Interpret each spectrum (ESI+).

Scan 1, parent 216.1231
216.123/11 [C10H18NO4+ (precursor)]  174.112/45 [C8H16NO3+]  157.106/4  156.102/100 [C8H14NO2+]  155.070/4  129.102/7  113.060/6 [C6H9O2+]  101.060/8 [C5H9O2+]  100.112/6 [C6H14N+]  100.076/5 [C5H10NO+]  86.097/7 [C5H12N+]  84.081/5 [C5H10N+]  74.060/6 [C3H8NO+]  72.081/6 [C4H10N+]
Result: The ion is C10H18NO4+. Retention 59 s.

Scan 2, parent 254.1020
254.102/17 [C12H16NO5+ (precursor)]  235.144/2  213.923/8  155.053/2  154.050/100 [C7H8NO3+]  141.038/3  140.034/88 [C6H6NO3+]  136.076/6 [C8H10NO+]  133.086/3  129.102/5  121.086/2  120.080/2  112.039/7 [C5H6NO2+]  103.039/10 [C4H7O3+]  101.060/31 [C5H9O2+]  89.060/7 [C4H9O2+]  87.044/6 [C4H7O2+]  84.081/6 [C5H10N+]  83.049/7 [C5H7O+]  72.081/6 [C4H10N+]  70.065/4 [C4H8N+]  59.050/4 [C3H7O+]  55.055/14 [C4H7+]
Result: The ion is C12H16NO5+. Retention 61 s.

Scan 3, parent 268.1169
251.139/4  251.103/4  250.107/8 [C13H16NO4+]  244.886/6  240.122/8 [C12H18NO4+]  226.155/8  222.112/59 [C12H16NO3+]  210.113/4 [C11H16NO3+]  209.128/27  205.104/6  204.102/95 [C12H14NO2+]  194.117/8 [C11H16NO2+]  192.102/57 [C11H14NO2+]  180.102/15 [C10H14NO2+]  176.107/100 [C11H14NO+]  168.085/5  167.082/33  164.106/6 [C10H14NO+]  162.091/16 [C10H12NO+]  158.096/5 [C11H12N+]  152.070/7 [C8H10NO2+]  146.097/7 [C10H12N+]  136.062/6  134.096/8 [C9H12N+]  129.103/25  122.060/4 [C7H8NO+]  101.060/21 [C5H9O2+]  86.097/31 [C5H12N+]  84.081/38 [C5H10N+]  80.049/6 [C5H6N+]  74.060/6 [C3H8NO+]  72.081/28 [C4H10N+]  70.065/7 [C4H8N+]  60.056/5  60.045/4 [C2H6NO+]  55.055/18 [C4H7+]
Result: The ion is C13H18NO5+. Retention 62 s.

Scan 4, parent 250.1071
250.108/19 [C13H16NO4+ (precursor)]  233.084/11  232.927/20  232.149/5  226.956/6  226.922/20  224.928/6  222.113/6 [C12H16NO3+]  204.102/100 [C12H14NO2+]  200.896/5  178.086/22 [C10H12NO2+]  176.107/86 [C11H14NO+]  158.097/11 [C11H12N+]  156.077/7  155.972/5  155.071/5 [C8H11O3+]  137.060/19 [C8H9O2+]  134.096/39 [C9H12N+]  132.081/6 [C9H10N+]  129.102/7  101.059/8 [C5H9O2+]  86.097/18 [C5H12N+]  84.960/5  84.081/43 [C5H10N+]  74.060/7 [C3H8NO+]  72.081/9 [C4H10N+]  70.066/17 [C4H8N+]  56.050/7 [C3H6N+]  50.040/4
Result: The ion is C13H16NO4+. Retention 63 s.

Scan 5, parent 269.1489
269.150/100 [C13H21N2O4+ (precursor)]  251.139/9 [C13H19N2O3+]  209.128/5 [C11H17N2O2+]  204.102/7 [C12H14NO2+]  192.102/5 [C11H14NO2+]  180.102/5 [C10H14NO2+]  169.885/4  169.099/4  152.071/8 [C8H10NO2+]  151.086/4 [C8H11N2O+]  136.076/8 [C8H10NO+]  135.116/4 [C10H15+]  129.102/20 [C6H13N2O+]  111.935/4  101.059/6 [C5H9O2+]  86.097/16 [C5H12N+]  84.960/5  84.081/30 [C5H10N+]  83.086/6 [C6H11+]  80.948/5  76.006/4 [C4N2+•]  72.081/7 [C4H10N+]  70.065/8 [C4H8N+]  69.070/7 [C5H9+]  60.056/16  57.070/5 [C4H9+]  55.055/8 [C4H7+]
Result: Tentative composition C13H21N2O4+. Retention 66 s.

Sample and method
Species: Homo sapiens
Mass spectrometer: Q Exactive
Run details: material: stool; method: C18 RP UHPLC positive, Q Exactive; treatment: stored in buffer
Study: Neurogerm Core buffer-stored samples.
